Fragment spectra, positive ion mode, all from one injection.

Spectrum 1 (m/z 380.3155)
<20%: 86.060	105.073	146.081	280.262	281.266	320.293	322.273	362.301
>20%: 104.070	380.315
The ion is C23H42NO3+. Eluted at 6.3 min.
Fragment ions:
- 86.060 = C4H8NO+
- 104.070 = C4H10NO2+
- 146.081 = C6H12NO3+
- 280.262 = C18H34NO+ loss of C5H8O2
- 320.293 = C21H38NO+ loss of C2H4O2
- 322.273 = C20H36NO2+ loss of C3H6O
- 380.315 = C23H42NO3+ (precursor)

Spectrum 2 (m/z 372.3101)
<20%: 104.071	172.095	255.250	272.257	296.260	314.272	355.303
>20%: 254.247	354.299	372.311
The ion is C21H42NO4+. Eluted at 6.0 min.
Fragment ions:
- 104.071 = C4H10NO2+
- 172.095 = C8H14NO3+
- 254.247 = C16H32NO+ loss of C5H10O3
- 272.257 = C16H34NO2+ loss of C5H8O2
- 354.299 = C21H40NO3+ loss of H2O
- 372.311 = C21H42NO4+ (precursor)

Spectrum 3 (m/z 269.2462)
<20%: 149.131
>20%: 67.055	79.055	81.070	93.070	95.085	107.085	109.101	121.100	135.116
The ion is C17H33O2+. Eluted at 7.0 min.
Fragment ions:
- 79.055 = C6H7+ loss of C11H26O2
- 81.070 = C6H9+ loss of C11H24O2
- 93.070 = C7H9+ loss of C10H24O2
- 95.085 = C7H11+ loss of C10H22O2
- 107.085 = C8H11+ loss of C9H22O2
- 109.101 = C8H13+ loss of C9H20O2
- 121.100 = C9H13+ loss of C8H20O2
- 135.116 = C10H15+ loss of C7H18O2

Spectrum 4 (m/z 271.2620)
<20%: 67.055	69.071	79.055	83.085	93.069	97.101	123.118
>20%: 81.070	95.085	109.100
The ion is C17H35O2+. Eluted at 7.4 min.
Fragment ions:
- 67.055 = C5H7+
- 69.071 = C5H9+
- 79.055 = C6H7+ loss of C11H28O2
- 81.070 = C6H9+ loss of C11H26O2
- 83.085 = C6H11+ loss of C11H24O2
- 93.069 = C7H9+ loss of C10H26O2
- 95.085 = C7H11+ loss of C10H24O2
- 97.101 = C7H13+ loss of C10H22O2
- 109.100 = C8H13+ loss of C9H22O2

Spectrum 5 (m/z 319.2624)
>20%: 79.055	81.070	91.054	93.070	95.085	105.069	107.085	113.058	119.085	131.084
The ion is C21H35O2+. Eluted at 6.6 min.
Fragment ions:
- 79.055 = C6H7+
- 81.070 = C6H9+
- 91.054 = C7H7+
- 93.070 = C7H9+
- 95.085 = C7H11+
- 105.069 = C8H9+
- 107.085 = C8H11+
- 113.058 = C6H9O2+
- 119.085 = C9H11+
- 131.084 = C10H11+ loss of C11H24O2

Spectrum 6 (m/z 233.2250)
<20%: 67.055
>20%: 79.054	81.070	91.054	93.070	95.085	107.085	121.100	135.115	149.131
The ion is C17H29+. Eluted at 7.6 min.
Structure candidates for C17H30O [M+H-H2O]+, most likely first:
- heptadeca-7,9,12-trien-6-ol, CCCCC=CCC=CC=CC(O)CCCCC (11%)
- C=CCCCCCC(O)C=CC=CCCCCC (in silico) (4%)
- none of these (85%)
Fragment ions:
- 79.054 = C6H7+ loss of C11H22
- 81.070 = C6H9+ loss of C11H20
- 91.054 = C7H7+ loss of C10H22
- 93.070 = C7H9+ loss of C10H20
- 95.085 = C7H11+ loss of C10H18
- 107.085 = C8H11+ loss of C9H18
- 121.100 = C9H13+ loss of C8H16
- 135.115 = C10H15+ loss of C7H14
- 149.131 = C11H17+ loss of C6H12

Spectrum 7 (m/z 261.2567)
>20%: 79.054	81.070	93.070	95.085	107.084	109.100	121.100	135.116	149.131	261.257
The ion is C19H33+. Eluted at 7.7 min.
Fragment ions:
- 79.054 = C6H7+ loss of C13H26
- 81.070 = C6H9+ loss of C13H24
- 93.070 = C7H9+ loss of C12H24
- 95.085 = C7H11+ loss of C12H22
- 107.084 = C8H11+ loss of C11H22
- 109.100 = C8H13+ loss of C11H20
- 121.100 = C9H13+ loss of C10H20
- 135.116 = C10H15+ loss of C9H18
- 149.131 = C11H17+ loss of C8H16
- 261.257 = C19H33+ (precursor)

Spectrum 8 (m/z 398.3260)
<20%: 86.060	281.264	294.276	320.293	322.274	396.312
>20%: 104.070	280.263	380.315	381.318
Tentative composition C23H44NO4+. Eluted at 5.9 min.
Fragment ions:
- 86.060 = C4H8NO+
- 104.070 = C4H10NO2+
- 280.263 = C18H34NO+ loss of C5H10O3
- 320.293 = C21H38NO+ loss of C2H6O3
- 322.274 = C20H36NO2+ loss of C3H8O2
- 380.315 = C23H42NO3+ loss of H2O

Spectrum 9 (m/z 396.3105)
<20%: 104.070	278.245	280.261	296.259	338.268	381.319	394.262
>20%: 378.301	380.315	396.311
The ion is best explained as C23H42NO4+. Eluted at 5.9 min.
Fragment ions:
- 104.070 = C4H10NO2+
- 278.245 = C18H32NO+ loss of C5H10O3
- 280.261 = C18H34NO+ loss of C5H8O3
- 338.268 = C20H36NO3+ loss of C3H6O
- 378.301 = C23H40NO3+ loss of H2O
- 396.311 = C23H42NO4+ (precursor)

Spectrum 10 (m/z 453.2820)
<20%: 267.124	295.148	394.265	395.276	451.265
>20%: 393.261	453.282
C23H42NaO7+; most likely C23H42O7 as [M+Na]+. No structure assigned. Eluted at 5.3 min.
Fragment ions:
- 295.148 = C14H24NaO5+ loss of C9H18O2
- 453.282 = C23H42NaO7+ (precursor)

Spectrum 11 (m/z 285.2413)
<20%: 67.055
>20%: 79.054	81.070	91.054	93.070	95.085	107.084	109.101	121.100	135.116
The ion is C17H33O3+. Eluted at 6.3 min.
Fragment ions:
- 79.054 = C6H7+
- 81.070 = C6H9+
- 91.054 = C7H7+ loss of C10H26O3
- 93.070 = C7H9+ loss of C10H24O3
- 95.085 = C7H11+ loss of C10H22O3
- 107.084 = C8H11+ loss of C9H22O3
- 109.101 = C8H13+ loss of C9H20O3
- 121.100 = C9H13+ loss of C8H20O3
- 135.116 = C10H15+ loss of C7H18O3

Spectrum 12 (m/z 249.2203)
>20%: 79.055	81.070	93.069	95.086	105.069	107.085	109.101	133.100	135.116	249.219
The ion is C17H29O+. Eluted at 6.9 min.
Fragment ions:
- 81.070 = C6H9+ loss of C11H20O
- 93.069 = C7H9+ loss of C10H20O
- 95.086 = C7H11+ loss of C10H18O
- 105.069 = C8H9+ loss of C9H20O
- 107.085 = C8H11+ loss of C9H18O
- 109.101 = C8H13+ loss of C9H16O
- 133.100 = C10H13+ loss of C7H16O
- 135.116 = C10H15+ loss of C7H14O
- 249.219 = C17H29O+ (precursor)

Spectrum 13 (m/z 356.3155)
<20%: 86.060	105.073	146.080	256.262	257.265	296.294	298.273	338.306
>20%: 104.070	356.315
The ion is C21H42NO3+. Eluted at 6.4 min.
Fragment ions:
- 86.060 = C4H8NO+
- 104.070 = C4H10NO2+
- 146.080 = C6H12NO3+
- 256.262 = C16H34NO+ loss of C5H8O2
- 296.294 = C19H38NO+ loss of C2H4O2
- 298.273 = C18H36NO2+ loss of C3H6O
- 356.315 = C21H42NO3+ (precursor)

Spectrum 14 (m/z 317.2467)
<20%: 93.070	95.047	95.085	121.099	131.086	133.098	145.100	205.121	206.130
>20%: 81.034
The ion is C21H33O2+. Another ion of the same compound would help confirm this. Eluted at 6.8 min.
Fragment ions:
- 81.034 = C5H5O+
- 93.070 = C7H9+
- 95.047 = C6H7O+
- 95.085 = C7H11+
- 121.099 = C9H13+ loss of C12H20O2
- 131.086 = C10H11+ loss of C11H22O2
- 145.100 = C11H13+ loss of C10H20O2
- 205.121 = C13H17O2+ loss of C8H16
- 206.130 = C13H18O2+•

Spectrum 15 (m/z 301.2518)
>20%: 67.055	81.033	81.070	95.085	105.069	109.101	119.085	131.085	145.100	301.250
The ion is C21H33O+. Eluted at 7.1 min.
Fragment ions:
- 81.033 = C5H5O+
- 81.070 = C6H9+
- 95.085 = C7H11+
- 105.069 = C8H9+ loss of C13H24O
- 109.101 = C8H13+ loss of C13H20O
- 119.085 = C9H11+ loss of C12H22O
- 131.085 = C10H11+ loss of C11H22O
- 145.100 = C11H13+ loss of C10H20O
- 301.250 = C21H33O+ (precursor)

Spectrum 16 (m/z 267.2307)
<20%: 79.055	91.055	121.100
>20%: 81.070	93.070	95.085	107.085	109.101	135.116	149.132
The ion is C17H31O2+. Eluted at 6.3 min.
Fragment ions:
- 79.055 = C6H7+ loss of C11H24O2
- 81.070 = C6H9+ loss of C11H22O2
- 91.055 = C7H7+ loss of C10H24O2
- 93.070 = C7H9+ loss of C10H22O2
- 95.085 = C7H11+ loss of C10H20O2
- 107.085 = C8H11+ loss of C9H20O2
- 109.101 = C8H13+ loss of C9H18O2
- 121.100 = C9H13+ loss of C8H18O2
- 135.116 = C10H15+ loss of C7H16O2
- 149.132 = C11H17+ loss of C6H14O2

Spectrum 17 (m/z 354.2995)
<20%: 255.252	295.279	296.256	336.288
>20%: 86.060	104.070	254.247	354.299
C21H40NO3+; most likely C21H39NO3 as [M+H]+. No structure assigned. Eluted at 6.0 min.
Fragment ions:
- 86.060 = C4H8NO+
- 104.070 = C4H10NO2+
- 254.247 = C16H32NO+ loss of C5H8O2
- 296.256 = C18H34NO2+ loss of C3H6O
- 336.288 = C21H38NO2+ loss of H2O
- 354.299 = C21H40NO3+ (precursor)

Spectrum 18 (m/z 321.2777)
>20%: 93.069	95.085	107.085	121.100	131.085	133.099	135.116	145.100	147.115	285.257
C21H37O2+; most likely C21H36O2 as [M+H]+. No structure assigned. Eluted at 7.6 min.
Structure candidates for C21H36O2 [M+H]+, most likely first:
- pregnanediol, CC(O)C1CCC2C3CCC4CC(O)CCC4(C)C3CCC12C (28%)
- bolasterone m, CC1CC2CC(O)CCC2(C)C2CCC3(C)C(CCC3(C)O)C12 (5%)
- none of these (67%)
Fragment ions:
- 93.069 = C7H9+
- 95.085 = C7H11+
- 107.085 = C8H11+
- 121.100 = C9H13+
- 131.085 = C10H11+ loss of C11H26O2
- 133.099 = C10H13+ loss of C11H24O2
- 135.116 = C10H15+ loss of C11H22O2
- 145.100 = C11H13+ loss of C10H24O2
- 285.257 = C21H33+ loss of 2 H2O

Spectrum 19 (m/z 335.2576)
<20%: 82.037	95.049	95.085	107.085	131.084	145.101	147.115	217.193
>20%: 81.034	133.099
The ion is C21H35O3+. Eluted at 6.8 min.
Fragment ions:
- 81.034 = C5H5O+
- 95.049 = C6H7O+
- 95.085 = C7H11+
- 107.085 = C8H11+
- 131.084 = C10H11+
- 133.099 = C10H13+
- 145.101 = C11H13+ loss of C10H22O3
- 147.115 = C11H15+ loss of C10H20O3
- 217.193 = C16H25+ loss of C5H10O3

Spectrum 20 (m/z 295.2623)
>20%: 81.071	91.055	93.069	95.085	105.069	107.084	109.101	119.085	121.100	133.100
The ion is C19H35O2+. Eluted at 7.3 min.
Fragment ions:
- 81.071 = C6H9+
- 91.055 = C7H7+
- 93.069 = C7H9+
- 95.085 = C7H11+
- 105.069 = C8H9+ loss of C11H26O2
- 107.084 = C8H11+ loss of C11H24O2
- 109.101 = C8H13+ loss of C11H22O2
- 119.085 = C9H11+ loss of C10H24O2
- 121.100 = C9H13+ loss of C10H22O2
- 133.100 = C10H13+ loss of C9H22O2

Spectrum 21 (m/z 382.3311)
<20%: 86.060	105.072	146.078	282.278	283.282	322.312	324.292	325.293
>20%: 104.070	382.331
The ion is C23H44NO3+. Eluted at 6.6 min.
Fragment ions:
- 86.060 = C4H8NO+
- 104.070 = C4H10NO2+
- 282.278 = C18H36NO+ loss of C5H8O2
- 382.331 = C23H44NO3+ (precursor)

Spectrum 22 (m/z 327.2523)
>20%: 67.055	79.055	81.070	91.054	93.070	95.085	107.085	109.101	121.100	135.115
C19H35O4+; most likely C19H34O4 as [M+H]+. No structure assigned. Class: Fatty Acyls. Eluted at 7.0 min.
Structure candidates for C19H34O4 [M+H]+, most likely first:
- Avocadyne Acetate, C#CCCCCCCCCCCCC(O)CC(O)COC(C)=O (30%)
- 1,2-dihydroxyheptadec-16-yn-4-yl acetate, C#CCCCCCCCCCCCC(CC(O)CO)OC(C)=O (5%)
- none of these (65%)
Fragment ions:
- 79.055 = C6H7+
- 81.070 = C6H9+
- 91.054 = C7H7+
- 93.070 = C7H9+
- 95.085 = C7H11+
- 107.085 = C8H11+
- 109.101 = C8H13+
- 121.100 = C9H13+
- 135.115 = C10H15+ loss of C9H20O4

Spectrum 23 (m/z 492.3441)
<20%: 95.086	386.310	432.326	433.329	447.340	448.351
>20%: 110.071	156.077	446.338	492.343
The ion is C27H46N3O5+. Class: Carboxylic acids and derivatives. Eluted at 5.6 min.
Fragment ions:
- 110.071 = C5H8N3+
- 156.077 = C6H10N3O2+
- 446.338 = C26H44N3O3+ loss of CH2O2
- 448.351 = C26H46N3O3+ loss of CO2
- 492.343 = C27H46N3O5+ (precursor)

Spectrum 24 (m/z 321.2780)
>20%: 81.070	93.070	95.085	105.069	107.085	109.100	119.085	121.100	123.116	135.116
The ion is C21H37O2+. Eluted at 6.4 min.
Structure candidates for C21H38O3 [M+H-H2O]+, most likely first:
- 1,2-dihydroxyhenicosa-12,15-dien-4-one, CCCCCC=CCC=CCCCCCCCC(=O)CC(O)CO (10%)
- none of these (90%)
Fragment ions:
- 81.070 = C6H9+
- 93.070 = C7H9+
- 95.085 = C7H11+
- 105.069 = C8H9+
- 107.085 = C8H11+
- 109.100 = C8H13+
- 119.085 = C9H11+
- 121.100 = C9H13+
- 123.116 = C9H15+ loss of C12H22O2
- 135.116 = C10H15+ loss of C11H22O2

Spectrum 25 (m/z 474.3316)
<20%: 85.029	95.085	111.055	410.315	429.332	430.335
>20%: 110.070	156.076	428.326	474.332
C27H44N3O4+; most likely C27H43N3O4 as [M+H]+. No structure assigned. Class: Carboxylic acids and derivatives. Eluted at 5.8 min.
Structure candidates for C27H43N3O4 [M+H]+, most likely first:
- CCCCCc1cc(C)c(CCCCCCCCCCC(=O)NC(Cc2cnc[nH]2)C(=O)O)o1 (in silico) (9%)
- CCCCCc1oc(CCCCCCCCCC(=O)NC(Cc2cnc[nH]2)C(=O)O)c(C)c1C (in silico) (3%)
- none of these (88%)
Fragment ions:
- 85.029 = C4H5O2+
- 95.085 = C7H11+
- 110.070 = C5H8N3+
- 111.055 = C5H7N2O+
- 156.076 = C6H10N3O2+
- 410.315 = C26H40N3O+ loss of CH2O2 + H2O
- 428.326 = C26H42N3O2+ loss of CH2O2
- 429.332 = C26H43N3O2+•
- 474.332 = C27H44N3O4+ (precursor)

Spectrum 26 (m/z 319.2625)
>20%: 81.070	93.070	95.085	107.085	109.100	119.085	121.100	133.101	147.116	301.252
The ion is C21H35O2+. Eluted at 7.1 min.
Fragment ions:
- 81.070 = C6H9+
- 93.070 = C7H9+
- 95.085 = C7H11+
- 107.085 = C8H11+
- 109.100 = C8H13+
- 119.085 = C9H11+
- 121.100 = C9H13+ loss of C12H22O2
- 133.101 = C10H13+ loss of C11H22O2
- 147.116 = C11H15+ loss of C10H20O2
- 301.252 = C21H33O+ loss of H2O

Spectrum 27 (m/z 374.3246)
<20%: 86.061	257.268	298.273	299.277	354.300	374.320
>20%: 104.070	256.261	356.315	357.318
C21H44NO4+; most likely C21H43NO4 as [M+H]+. No structure assigned. Eluted at 6.0 min.
Structure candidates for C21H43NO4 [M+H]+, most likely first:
- CCCCCCCCCCCCCCCCC(=O)NC(CO)(CO)CO (24%)
- N-[(2S,3S,4R)-1,3,4-trihydroxypentan-2-yl]hexadecanamide, CCCCCCCCCCCCCCCC(=O)NC(CO)C(O)C(C)O (3%)
- none of these (73%)
Fragment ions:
- 86.061 = C4H8NO+
- 104.070 = C4H10NO2+
- 256.261 = C16H34NO+ loss of C5H10O3
- 298.273 = C18H36NO2+ loss of C3H8O2
- 356.315 = C21H42NO3+ loss of H2O
- 374.320 = C21H44NO4+ (precursor)

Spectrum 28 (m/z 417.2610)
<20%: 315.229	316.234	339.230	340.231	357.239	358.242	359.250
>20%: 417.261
C23H38NaO5+; most likely C23H38O5 as [M+Na]+. No structure assigned. Eluted at 7.4 min.
Fragment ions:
- 339.230 = C23H31O2+ loss of H7NaO3
- 417.261 = C23H38NaO5+ (precursor)

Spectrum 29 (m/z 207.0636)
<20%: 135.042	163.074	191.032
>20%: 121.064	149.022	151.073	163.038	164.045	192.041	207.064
C11H10O4, seen as [M+H]+. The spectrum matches Citropten, c1cc2c(OC)cc(OC)cc2oc1=O (MSI level 2). Compound class: Coumarins and derivatives. Eluted at 5.1 min.
Fragment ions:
- 121.064 = C8H9O+ loss of C3H2O3
- 149.022 = C8H5O3+ loss of C3H6O
- 163.038 = C9H7O3+ loss of C2H4O
- 163.074 = C10H11O2+ loss of CO2
- 164.045 = C9H8O3+•
- 191.032 = C10H7O4+ loss of CH4
- 192.041 = C10H8O4+•
- 207.064 = C11H11O4+ (precursor)

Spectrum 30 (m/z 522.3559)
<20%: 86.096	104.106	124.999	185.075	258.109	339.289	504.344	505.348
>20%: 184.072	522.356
Fragments are those of a lysophosphatidylcholine. Mass fits LPC 18:1, C26H52NO7P, as [M+H]+. Eluted at 7.2 min.
Fragment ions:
- 104.106 = C5H14NO+
- 124.999 = C2H6O4P+
- 184.072 = C5H15NO4P+
- 339.289 = C21H39O3+ loss of C5H14NO4P
- 504.344 = C26H51NO6P+ loss of H2O
- 522.356 = C26H53NO7P+ (precursor)

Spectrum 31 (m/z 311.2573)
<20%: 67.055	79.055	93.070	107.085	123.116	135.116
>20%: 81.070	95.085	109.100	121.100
The ion is C19H35O3+. Class: Fatty Acyls. Eluted at 7.7 min.
Fragment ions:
- 79.055 = C6H7+
- 81.070 = C6H9+
- 93.070 = C7H9+
- 95.085 = C7H11+
- 107.085 = C8H11+
- 109.100 = C8H13+
- 121.100 = C9H13+ loss of C10H22O3
- 123.116 = C9H15+ loss of C10H20O3
- 135.116 = C10H15+ loss of C9H20O3

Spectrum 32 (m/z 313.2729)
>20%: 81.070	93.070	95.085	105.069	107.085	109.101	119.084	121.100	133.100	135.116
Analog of 11-deoxy Prostaglandin F1-beta (CCCCCC(O)C=CC1CCC(O)C1CCCCCCC(=O)O); mass difference -27.9949, -CO. 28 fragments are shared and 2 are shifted. Likely C19H36O3, observed as [M+H]+. The link is tentative. Eluted at 7.3 min.
Fragment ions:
- 81.070 = C6H9+
- 93.070 = C7H9+
- 95.085 = C7H11+
- 105.069 = C8H9+
- 107.085 = C8H11+
- 109.101 = C8H13+
- 119.084 = C9H11+ loss of C10H26O3
- 121.100 = C9H13+ loss of C10H24O3
- 133.100 = C10H13+ loss of C9H24O3
- 135.116 = C10H15+ loss of C9H22O3

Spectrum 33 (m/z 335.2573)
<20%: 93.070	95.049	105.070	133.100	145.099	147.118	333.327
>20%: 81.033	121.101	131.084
The ion is C21H35O3+. Eluted at 7.2 min.
Fragment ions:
- 81.033 = C5H5O+
- 93.070 = C7H9+
- 95.049 = C6H7O+
- 105.070 = C8H9+
- 121.101 = C9H13+
- 131.084 = C10H11+
- 133.100 = C10H13+

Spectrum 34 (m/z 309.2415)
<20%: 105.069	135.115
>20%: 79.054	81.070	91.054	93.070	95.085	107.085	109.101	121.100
The ion is C19H33O3+. Eluted at 7.0 min.
Structure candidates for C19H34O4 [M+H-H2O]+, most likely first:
- Avocadyne Acetate, C#CCCCCCCCCCCCC(O)CC(O)COC(C)=O (11%)
- none of these (89%)
Fragment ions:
- 79.054 = C6H7+
- 81.070 = C6H9+
- 91.054 = C7H7+
- 93.070 = C7H9+
- 95.085 = C7H11+
- 105.069 = C8H9+
- 107.085 = C8H11+
- 109.101 = C8H13+
- 121.100 = C9H13+ loss of C10H20O3
- 135.115 = C10H15+ loss of C9H18O3

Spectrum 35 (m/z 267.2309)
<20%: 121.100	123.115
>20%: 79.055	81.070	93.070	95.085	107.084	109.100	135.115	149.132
The ion is C17H31O2+. Eluted at 6.9 min.
Fragment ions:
- 79.055 = C6H7+ loss of C11H24O2
- 81.070 = C6H9+ loss of C11H22O2
- 93.070 = C7H9+ loss of C10H22O2
- 95.085 = C7H11+ loss of C10H20O2
- 107.084 = C8H11+ loss of C9H20O2
- 109.100 = C8H13+ loss of C9H18O2
- 121.100 = C9H13+ loss of C8H18O2
- 135.115 = C10H15+ loss of C7H16O2
- 149.132 = C11H17+ loss of C6H14O2

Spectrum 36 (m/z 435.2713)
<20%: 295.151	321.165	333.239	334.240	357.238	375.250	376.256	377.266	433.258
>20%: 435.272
C23H40NaO6+; most likely C23H40O6 as [M+Na]+. No structure assigned. Eluted at 6.5 min.
Fragment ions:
- 321.165 = C16H26NaO5+ loss of C7H14O
- 435.272 = C23H40NaO6+ (precursor)

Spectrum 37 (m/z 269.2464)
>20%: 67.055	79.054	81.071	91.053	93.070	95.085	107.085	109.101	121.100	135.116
The ion is C17H33O2+. Eluted at 7.6 min.
Fragment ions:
- 79.054 = C6H7+ loss of C11H26O2
- 81.071 = C6H9+ loss of C11H24O2
- 91.053 = C7H7+ loss of C10H26O2
- 93.070 = C7H9+ loss of C10H24O2
- 95.085 = C7H11+ loss of C10H22O2
- 107.085 = C8H11+ loss of C9H22O2
- 109.101 = C8H13+ loss of C9H20O2
- 121.100 = C9H13+ loss of C8H20O2
- 135.116 = C10H15+ loss of C7H18O2

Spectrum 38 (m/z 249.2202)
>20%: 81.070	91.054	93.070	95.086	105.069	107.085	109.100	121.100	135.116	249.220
The ion is C17H29O+. Eluted at 6.3 min.
Fragment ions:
- 81.070 = C6H9+ loss of C11H20O
- 91.054 = C7H7+ loss of C10H22O
- 93.070 = C7H9+ loss of C10H20O
- 95.086 = C7H11+ loss of C10H18O
- 105.069 = C8H9+ loss of C9H20O
- 107.085 = C8H11+ loss of C9H18O
- 109.100 = C8H13+ loss of C9H16O
- 121.100 = C9H13+ loss of C8H16O
- 135.116 = C10H15+ loss of C7H14O
- 249.220 = C17H29O+ (precursor)

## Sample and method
Source given for the study: food metagenome
Mass spectrometer: maXis
Preparation in this study: Standard ethanol extraction of food; C18 reversed-phase UHPLC, Bruker maXis Impact QTOF, positive polarity LC-MS/MS.
Sample: extract: ethanol; method: C18 UHPLC, positive mode, maXis Impact; material: Avocado_raw
Project: GFOP - Food - plate26 fruit/veg mixed
Accession: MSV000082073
